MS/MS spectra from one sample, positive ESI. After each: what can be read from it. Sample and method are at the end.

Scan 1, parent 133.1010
103.0530,31;
105.0709,999 "C8H9+";
106.0736,88;
107.0861,29;
115.0561,44;
117.0683,62;
118.0788,37;
131.0863,73;
133.1015,289 "C10H13+ precursor"
Best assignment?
Composition C10H13+; not identified further. Observed at 5.0 min.

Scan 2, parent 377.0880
245.0477,370;
271.0608,561 "C15H11O5+";
285.0774,529;
287.0551,428 "C15H11O6+";
299.0557,212 "C16H11O6+";
302.0795,580 "C16H14O6+•";
313.0716,999 "C17H13O6+";
314.0766,211;
317.0693,331;
341.0641,418
Annotation?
Marticin, COC1=CC(=O)c2c(O)c3c(c(O)c2C1=O)CC1(C)OC(C(=O)O)CC3O1; C18H16O9, [M+H]+. No standard was run. Observed at 5.4 min.
Ranked candidates for C18H16O9 [M+H]+: Marticin, COC1=CC(=O)c2c(O)c3c(c(O)c2C1=O)CC1(C)OC(C(=O)O)CC3O1: 100%; other: 0%

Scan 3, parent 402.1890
259.1320,218 "C16H19O3+";
324.1588,200 "C20H22NO3+";
334.1443,148 "C21H20NO3+";
352.1540,735 "C21H22NO4+";
353.1561,184;
370.1646,633 "C21H24NO5+";
371.1676,155;
384.1800,999 "C22H26NO5+";
385.1839,312;
402.1911,588 "C22H28NO6+ precursor"
Annotation?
Ion C22H28NO6+, likely [M+H]+ of C22H27NO6; structure open. Observed at 6.7 min.
Ranked candidates for C22H27NO6 [M+H]+: Lucilactaene, CC=C(C=C(C)C=CC=CC=C(C)C(=O)C1C(O)=NC2(O)CCOC12)C(=O)OC: 20%; CC=C(C=C(C)C=CC=CC=C(C)C(=O)C12OC1C(CCO)NC2=O)C(=O)OC: 7%; other: 73%

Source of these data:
Source given for the study: Fungus from Brazilian amazon
Instrument: Xevo G2-S QTof
Setting: Brazilian Amazon
Method: Xevo G2-S QTof
Title: Metabolomic of Fungus from Brazilian amazon
